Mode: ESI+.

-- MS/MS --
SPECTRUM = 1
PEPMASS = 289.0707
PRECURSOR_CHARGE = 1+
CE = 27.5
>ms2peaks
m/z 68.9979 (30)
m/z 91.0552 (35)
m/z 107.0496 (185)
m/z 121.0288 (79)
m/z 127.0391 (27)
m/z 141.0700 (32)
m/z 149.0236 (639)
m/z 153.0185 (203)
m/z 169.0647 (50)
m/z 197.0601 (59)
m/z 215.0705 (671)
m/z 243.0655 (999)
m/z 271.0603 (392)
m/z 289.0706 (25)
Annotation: [M+H]+ of Dihydrokaempferol (C15H12O6); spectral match. Oc1ccc(C2Oc3cc(O)cc(O)c3C(=O)C2O)cc1 Could also be Maesopsin (O=C1c2c(O)cc(O)cc2OC1(O)Cc1ccc(O)cc1).
Peaks:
289.0706 = C15H13O6+ (precursor)
271.0603 = C15H11O5+ (loss of H2O)
243.0655 = C14H11O4+ (loss of CH2O2)
215.0705 = C13H11O3+ (loss of C2H2O3)
197.0601 = C13H9O2+ (loss of C2H4O4)
153.0185 = C7H5O4+
149.0236 = C8H5O3+
121.0288 = C7H5O2+
107.0496 = C7H7O+

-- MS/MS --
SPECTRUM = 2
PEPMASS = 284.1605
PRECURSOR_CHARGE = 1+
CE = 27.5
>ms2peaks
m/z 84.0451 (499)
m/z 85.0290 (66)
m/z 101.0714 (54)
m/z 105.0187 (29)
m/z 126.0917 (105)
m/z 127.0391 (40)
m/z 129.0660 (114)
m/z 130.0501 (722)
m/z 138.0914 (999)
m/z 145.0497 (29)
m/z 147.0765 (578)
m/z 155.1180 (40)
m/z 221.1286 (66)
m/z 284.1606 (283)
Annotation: Best ion formula, uncertain: C13H22N3O4+. Confidence 0.65.
Peaks:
284.1606 = C13H22N3O4+ (precursor)
221.1286 = C12H17N2O2+ (loss of CH5NO2)
155.1180 = C8H15N2O+
147.0765 = C5H11N2O3+
138.0914 = C8H12NO+
130.0501 = C5H8NO3+
129.0660 = C5H9N2O2+
127.0391 = C6H7O3+
126.0917 = C7H12NO+
101.0714 = C4H9N2O+
85.0290 = C4H5O2+
84.0451 = C4H6NO+

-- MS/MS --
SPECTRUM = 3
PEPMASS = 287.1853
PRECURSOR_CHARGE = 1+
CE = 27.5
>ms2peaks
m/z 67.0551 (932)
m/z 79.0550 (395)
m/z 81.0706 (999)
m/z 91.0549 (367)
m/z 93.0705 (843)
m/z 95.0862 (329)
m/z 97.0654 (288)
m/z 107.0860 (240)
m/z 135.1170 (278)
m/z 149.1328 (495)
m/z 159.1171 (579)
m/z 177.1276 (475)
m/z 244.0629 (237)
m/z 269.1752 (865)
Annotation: Composition C15H27O5+; not identified further. Confidence 0.97.
Peaks:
269.1752 = C15H25O4+ (loss of H2O)
177.1276 = C12H17O+
159.1171 = C12H15+
149.1328 = C11H17+
135.1170 = C10H15+
107.0860 = C8H11+
97.0654 = C6H9O+
95.0862 = C7H11+
93.0705 = C7H9+
91.0549 = C7H7+
81.0706 = C6H9+
79.0550 = C6H7+
67.0551 = C5H7+

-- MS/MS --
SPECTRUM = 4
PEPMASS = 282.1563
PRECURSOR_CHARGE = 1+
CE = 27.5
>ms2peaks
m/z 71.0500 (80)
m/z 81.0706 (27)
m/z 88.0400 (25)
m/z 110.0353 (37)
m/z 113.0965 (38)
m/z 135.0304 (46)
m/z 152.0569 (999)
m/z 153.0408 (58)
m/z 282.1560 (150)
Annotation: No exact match. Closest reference: Omaciclovir, Nc1nc(=O)c2ncn(CC(CO)CCO)c2[nH]1 ([M+H]+ 254.1248), shifted by +28.0313 (+C2H4). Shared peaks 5, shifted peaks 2. That gives C12H19N5O3 ([M+H]+). Treat the relationship as a lead only.
Peaks:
282.1560 = C12H20N5O3+ (precursor)
153.0408 = C5H5N4O2+
152.0569 = C5H6N5O+
135.0304 = C5H3N4O+
113.0965 = C7H13O+
110.0353 = C4H4N3O+
71.0500 = C4H7O+

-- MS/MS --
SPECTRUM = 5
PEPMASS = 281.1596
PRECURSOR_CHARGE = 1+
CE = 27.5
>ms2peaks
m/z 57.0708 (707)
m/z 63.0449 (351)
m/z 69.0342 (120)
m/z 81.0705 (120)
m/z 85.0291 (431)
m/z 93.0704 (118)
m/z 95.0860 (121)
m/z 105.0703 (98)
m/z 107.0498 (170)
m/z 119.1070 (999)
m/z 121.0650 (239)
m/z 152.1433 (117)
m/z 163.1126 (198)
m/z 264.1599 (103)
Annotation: Likely formula C12H24O7 ([M+H]+, ion C12H25O7+). Confidence 0.99.
Possible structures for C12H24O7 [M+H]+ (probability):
2-(2-butoxyethoxy)-6-(hydroxymethyl)oxane-3,4,5-triol, CCCCOCCOC1OC(CO)C(O)C(O)C1O (in silico): 15%
other: 85%
Peaks:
163.1126 = C11H15O+
121.0650 = C8H9O+
119.1070 = C6H15O2+
107.0498 = C7H7O+
105.0703 = C8H9+
95.0860 = C7H11+
93.0704 = C7H9+
85.0291 = C4H5O2+
81.0705 = C6H9+
69.0342 = C4H5O+
63.0449 = C2H7O2+
57.0708 = C4H9+

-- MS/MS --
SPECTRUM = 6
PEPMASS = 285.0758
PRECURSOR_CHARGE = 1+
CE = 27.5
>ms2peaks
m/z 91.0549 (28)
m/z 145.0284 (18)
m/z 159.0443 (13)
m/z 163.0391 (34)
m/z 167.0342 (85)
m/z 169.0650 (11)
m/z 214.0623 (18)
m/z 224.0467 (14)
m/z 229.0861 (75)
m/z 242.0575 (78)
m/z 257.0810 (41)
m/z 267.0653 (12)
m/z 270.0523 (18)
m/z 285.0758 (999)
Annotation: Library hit: Prunetin; C16H12O5; [M+H]+; COc1cc(O)c2c(=O)c(-c3ccc(O)cc3)coc2c1.
Peaks:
285.0758 = C16H13O5+ (precursor)
270.0523 = C15H10O5+•
267.0653 = C16H11O4+ (loss of H2O)
257.0810 = C15H13O4+ (loss of CO)
242.0575 = C14H10O4+•
229.0861 = C14H13O3+ (loss of C2O2)
224.0467 = C14H8O3+•
214.0623 = C13H10O3+•
169.0650 = C12H9O+
167.0342 = C8H7O4+
163.0391 = C9H7O3+
159.0443 = C10H7O2+
145.0284 = C9H5O2+
91.0549 = C7H7+

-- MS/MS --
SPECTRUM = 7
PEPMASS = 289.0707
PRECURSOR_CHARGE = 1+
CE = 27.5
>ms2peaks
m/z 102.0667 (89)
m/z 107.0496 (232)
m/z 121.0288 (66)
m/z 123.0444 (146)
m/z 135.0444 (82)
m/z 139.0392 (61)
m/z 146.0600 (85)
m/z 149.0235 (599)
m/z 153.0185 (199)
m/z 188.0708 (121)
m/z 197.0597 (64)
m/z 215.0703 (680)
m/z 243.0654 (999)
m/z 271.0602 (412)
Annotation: Level 3: C15H12O6 | [M+H]+ | Dihydrokaempferol or isomer | O=C1c2c(O)cc(O)cc2OC(c2ccc(O)cc2)C1O The spectrum does not separate it from Maesopsin (O=C1c2c(O)cc(O)cc2OC1(O)Cc1ccc(O)cc1).
Peaks:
271.0602 = C15H11O5+ (loss of H2O)
243.0654 = C14H11O4+ (loss of CH2O2)
215.0703 = C13H11O3+ (loss of C2H2O3)
197.0597 = C13H9O2+ (loss of C2H4O4)
153.0185 = C7H5O4+
149.0235 = C8H5O3+
135.0444 = C8H7O2+
121.0288 = C7H5O2+
107.0496 = C7H7O+

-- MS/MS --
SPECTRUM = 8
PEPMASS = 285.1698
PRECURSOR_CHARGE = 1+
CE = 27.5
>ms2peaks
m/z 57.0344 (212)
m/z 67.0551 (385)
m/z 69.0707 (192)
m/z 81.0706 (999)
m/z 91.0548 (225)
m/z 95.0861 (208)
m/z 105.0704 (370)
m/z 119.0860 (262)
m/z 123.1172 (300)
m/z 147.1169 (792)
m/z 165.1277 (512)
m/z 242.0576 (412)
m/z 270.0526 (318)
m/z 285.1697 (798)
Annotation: Composition C15H25O5+; not identified further. Confidence 0.99.
Peaks:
285.1697 = C15H25O5+ (precursor)
165.1277 = C11H17O+
147.1169 = C11H15+
123.1172 = C9H15+
119.0860 = C9H11+
105.0704 = C8H9+
95.0861 = C7H11+
91.0548 = C7H7+
81.0706 = C6H9+
69.0707 = C5H9+
67.0551 = C5H7+
57.0344 = C3H5O+

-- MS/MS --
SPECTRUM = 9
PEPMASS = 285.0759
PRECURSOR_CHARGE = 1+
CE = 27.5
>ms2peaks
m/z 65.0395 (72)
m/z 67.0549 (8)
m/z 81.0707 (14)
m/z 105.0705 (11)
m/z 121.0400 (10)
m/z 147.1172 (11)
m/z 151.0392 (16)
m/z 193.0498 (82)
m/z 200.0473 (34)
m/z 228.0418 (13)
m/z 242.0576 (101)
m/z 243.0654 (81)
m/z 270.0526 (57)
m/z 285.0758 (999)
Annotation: Likely formula C16H12O5 ([M+H]+, ion C16H13O5+). Confidence 0.97.
Possible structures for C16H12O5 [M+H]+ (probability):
COc1ccc2c(=O)cc(Oc3ccc(O)cc3)oc2c1 (in silico): 13%
2-(3-hydroxyphenoxy)-7-methoxychromen-4-one, COc1ccc2c(=O)cc(Oc3cccc(O)c3)oc2c1: 8%
other: 79%
Peaks:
285.0758 = C16H13O5+ (precursor)
270.0526 = C15H10O5+•
243.0654 = C14H11O4+ (loss of C2H2O)
242.0576 = C14H10O4+•
228.0418 = C13H8O4+•
200.0473 = C12H8O3+•
193.0498 = C10H9O4+ (loss of C6H4O)
151.0392 = C8H7O3+
105.0705 = C8H9+
67.0549 = C5H7+
65.0395 = C5H5+

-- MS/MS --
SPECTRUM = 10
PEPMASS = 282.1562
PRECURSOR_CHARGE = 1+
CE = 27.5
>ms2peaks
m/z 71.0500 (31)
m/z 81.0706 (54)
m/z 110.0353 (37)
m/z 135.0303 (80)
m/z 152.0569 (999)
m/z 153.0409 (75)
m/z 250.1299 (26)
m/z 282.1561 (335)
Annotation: Likely formula C12H19N5O3 ([M+H]+, ion C12H20N5O3+). Confidence 0.99.
Peaks:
282.1561 = C12H20N5O3+ (precursor)
153.0409 = C5H5N4O2+
152.0569 = C5H6N5O+
135.0303 = C5H3N4O+
81.0706 = C6H9+

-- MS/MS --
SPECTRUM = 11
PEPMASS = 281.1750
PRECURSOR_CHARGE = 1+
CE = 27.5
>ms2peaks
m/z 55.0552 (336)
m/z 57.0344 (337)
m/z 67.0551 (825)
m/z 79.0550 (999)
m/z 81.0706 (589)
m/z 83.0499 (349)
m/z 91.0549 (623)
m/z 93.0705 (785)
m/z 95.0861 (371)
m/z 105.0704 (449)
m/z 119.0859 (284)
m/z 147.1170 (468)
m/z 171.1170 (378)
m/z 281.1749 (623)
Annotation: Composition C16H25O4+; not identified further. Confidence 1.00.
Peaks:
281.1749 = C16H25O4+ (precursor)
171.1170 = C13H15+
147.1170 = C11H15+
119.0859 = C9H11+
105.0704 = C8H9+
95.0861 = C7H11+
93.0705 = C7H9+
91.0549 = C7H7+
83.0499 = C5H7O+
81.0706 = C6H9+
79.0550 = C6H7+
67.0551 = C5H7+
57.0344 = C3H5O+
55.0552 = C4H7+

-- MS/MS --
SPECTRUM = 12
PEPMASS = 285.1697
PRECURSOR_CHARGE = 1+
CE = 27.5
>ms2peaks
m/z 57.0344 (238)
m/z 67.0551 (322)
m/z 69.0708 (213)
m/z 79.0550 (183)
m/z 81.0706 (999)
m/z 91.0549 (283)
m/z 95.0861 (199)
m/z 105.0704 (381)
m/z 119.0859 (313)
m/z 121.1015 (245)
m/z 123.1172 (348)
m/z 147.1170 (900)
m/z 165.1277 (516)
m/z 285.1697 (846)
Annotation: Composition C15H25O5+; not identified further. Confidence 0.99.
Peaks:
285.1697 = C15H25O5+ (precursor)
165.1277 = C11H17O+
147.1170 = C11H15+
123.1172 = C9H15+
121.1015 = C9H13+
119.0859 = C9H11+
105.0704 = C8H9+
95.0861 = C7H11+
91.0549 = C7H7+
81.0706 = C6H9+
79.0550 = C6H7+
69.0708 = C5H9+
67.0551 = C5H7+
57.0344 = C3H5O+

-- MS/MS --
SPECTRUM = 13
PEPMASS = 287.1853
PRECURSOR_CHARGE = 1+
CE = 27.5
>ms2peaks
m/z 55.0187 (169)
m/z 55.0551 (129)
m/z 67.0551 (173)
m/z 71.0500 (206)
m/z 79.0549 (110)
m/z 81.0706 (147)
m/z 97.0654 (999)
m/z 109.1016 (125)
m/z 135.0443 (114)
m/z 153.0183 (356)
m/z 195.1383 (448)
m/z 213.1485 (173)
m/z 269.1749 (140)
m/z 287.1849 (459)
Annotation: Composition C15H27O5+; not identified further. Confidence 0.98.
Peaks:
287.1849 = C15H27O5+ (precursor)
269.1749 = C15H25O4+ (loss of H2O)
213.1485 = C12H21O3+ (loss of C3H6O2)
195.1383 = C12H19O2+ (loss of C3H8O3)
135.0443 = C8H7O2+
109.1016 = C8H13+
97.0654 = C6H9O+
81.0706 = C6H9+
79.0549 = C6H7+
71.0500 = C4H7O+
67.0551 = C5H7+
55.0551 = C4H7+
55.0187 = C3H3O+

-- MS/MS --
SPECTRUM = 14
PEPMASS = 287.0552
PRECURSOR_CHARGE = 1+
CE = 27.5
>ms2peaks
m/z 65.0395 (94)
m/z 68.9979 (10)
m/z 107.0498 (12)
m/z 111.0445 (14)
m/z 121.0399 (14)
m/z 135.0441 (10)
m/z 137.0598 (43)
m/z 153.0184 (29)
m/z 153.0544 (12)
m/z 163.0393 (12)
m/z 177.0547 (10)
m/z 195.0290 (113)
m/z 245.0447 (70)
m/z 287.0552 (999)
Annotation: Composition C15H11O6+; not identified further. Confidence 1.00.
Peaks:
287.0552 = C15H11O6+ (precursor)
245.0447 = C13H9O5+ (loss of C2H2O)
195.0290 = C9H7O5+ (loss of C6H4O)
163.0393 = C9H7O3+
153.0184 = C7H5O4+
135.0441 = C8H7O2+
107.0498 = C7H7O+
68.9979 = C3HO2+
65.0395 = C5H5+

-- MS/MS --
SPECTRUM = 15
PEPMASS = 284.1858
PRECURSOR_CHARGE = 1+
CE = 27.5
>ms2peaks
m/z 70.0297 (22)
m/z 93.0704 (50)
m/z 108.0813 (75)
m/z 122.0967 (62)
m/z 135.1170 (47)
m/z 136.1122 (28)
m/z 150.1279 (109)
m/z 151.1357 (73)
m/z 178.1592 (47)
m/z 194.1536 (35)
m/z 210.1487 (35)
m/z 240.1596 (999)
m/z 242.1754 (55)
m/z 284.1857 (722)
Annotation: Composition C15H26NO4+; not identified further. Confidence 0.98.
Peaks:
284.1857 = C15H26NO4+ (precursor)
242.1754 = C13H24NO3+ (loss of C2H2O)
240.1596 = C13H22NO3+ (loss of C2H4O)
178.1592 = C12H20N+
150.1279 = C10H16N+
135.1170 = C10H15+
122.0967 = C8H12N+
108.0813 = C7H10N+
93.0704 = C7H9+

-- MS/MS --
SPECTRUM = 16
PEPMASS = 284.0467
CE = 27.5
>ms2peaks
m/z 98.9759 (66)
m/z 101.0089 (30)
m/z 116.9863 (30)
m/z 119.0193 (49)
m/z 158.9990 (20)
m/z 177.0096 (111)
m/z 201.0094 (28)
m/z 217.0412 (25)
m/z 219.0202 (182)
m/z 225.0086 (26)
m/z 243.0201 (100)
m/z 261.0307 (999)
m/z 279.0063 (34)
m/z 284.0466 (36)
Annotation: No confident match or formula.

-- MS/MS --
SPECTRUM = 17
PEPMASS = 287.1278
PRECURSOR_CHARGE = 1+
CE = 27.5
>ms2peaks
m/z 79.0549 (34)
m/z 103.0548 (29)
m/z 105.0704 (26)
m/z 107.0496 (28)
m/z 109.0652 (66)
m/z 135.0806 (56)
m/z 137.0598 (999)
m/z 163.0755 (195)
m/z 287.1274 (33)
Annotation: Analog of Homopterocarpin (COc1ccc2c(c1)OCC1Oc3cc(OC)ccc3C21); mass difference +2.0157, +H2. 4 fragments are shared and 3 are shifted. Ion C17H19O4+, neutral C17H18O4. Probably two more hydrogens (a reduced form); the site is not known. The formula is firmer than the structure.
Peaks:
287.1274 = C17H19O4+ (precursor)
163.0755 = C10H11O2+
137.0598 = C8H9O2+
135.0806 = C9H11O+
109.0652 = C7H9O+
107.0496 = C7H7O+
79.0549 = C6H7+

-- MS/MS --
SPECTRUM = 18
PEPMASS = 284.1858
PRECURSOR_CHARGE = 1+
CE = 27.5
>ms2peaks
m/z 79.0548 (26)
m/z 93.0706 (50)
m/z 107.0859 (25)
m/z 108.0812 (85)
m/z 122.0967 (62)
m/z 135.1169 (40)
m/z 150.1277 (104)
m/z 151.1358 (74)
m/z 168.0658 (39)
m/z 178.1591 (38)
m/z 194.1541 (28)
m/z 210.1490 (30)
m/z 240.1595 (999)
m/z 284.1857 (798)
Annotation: Composition C15H26NO4+; not identified further. Confidence 0.98.
Peaks:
284.1857 = C15H26NO4+ (precursor)
240.1595 = C13H22NO3+ (loss of C2H4O)
150.1277 = C10H16N+
135.1169 = C10H15+
122.0967 = C8H12N+
108.0812 = C7H10N+
93.0706 = C7H9+

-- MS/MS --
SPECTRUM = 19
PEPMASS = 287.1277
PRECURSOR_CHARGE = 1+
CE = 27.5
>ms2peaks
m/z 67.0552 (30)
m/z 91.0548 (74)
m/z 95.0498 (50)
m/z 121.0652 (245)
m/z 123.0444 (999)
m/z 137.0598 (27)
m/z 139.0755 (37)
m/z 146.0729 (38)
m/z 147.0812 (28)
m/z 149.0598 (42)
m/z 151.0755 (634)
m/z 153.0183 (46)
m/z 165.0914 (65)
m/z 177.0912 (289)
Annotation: Likely formula C17H18O4 ([M+H]+, ion C17H19O4+). Confidence 0.99.
Possible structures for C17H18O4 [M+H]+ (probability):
3-(2,4-dimethoxyphenyl)chroman-7-ol, COc1ccc(C2COc3cc(O)ccc3C2)c(OC)c1: 40%
COc1ccc(C2Oc3ccc(O)cc3C2C)c(OC)c1: 5%
other: 55%
Peaks:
177.0912 = C11H13O2+
165.0914 = C10H13O2+
153.0183 = C7H5O4+
151.0755 = C9H11O2+
149.0598 = C9H9O2+
123.0444 = C7H7O2+
121.0652 = C8H9O+
95.0498 = C6H7O+
91.0548 = C7H7+

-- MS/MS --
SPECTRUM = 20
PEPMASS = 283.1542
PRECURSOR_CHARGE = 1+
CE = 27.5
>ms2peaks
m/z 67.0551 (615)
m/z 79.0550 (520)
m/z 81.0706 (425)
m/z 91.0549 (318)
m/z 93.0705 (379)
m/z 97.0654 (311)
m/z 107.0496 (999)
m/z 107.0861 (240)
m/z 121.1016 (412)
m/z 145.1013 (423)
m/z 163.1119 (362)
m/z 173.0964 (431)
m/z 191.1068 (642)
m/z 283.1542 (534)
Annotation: Composition C15H23O5+; not identified further. Confidence 1.00.
Peaks:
283.1542 = C15H23O5+ (precursor)
191.1068 = C12H15O2+ (loss of C3H8O3)
173.0964 = C12H13O+
163.1119 = C11H15O+
145.1013 = C11H13+
121.1016 = C9H13+
107.0861 = C8H11+
107.0496 = C7H7O+
97.0654 = C6H9O+
93.0705 = C7H9+
91.0549 = C7H7+
81.0706 = C6H9+
79.0550 = C6H7+
67.0551 = C5H7+

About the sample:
Organism listed for the study: Robinia pseudoacacia
Acquired on: Q Exactive
Title: Reference metabolome of Robinia pseudoacacia, several tissues, redundant spectra removed
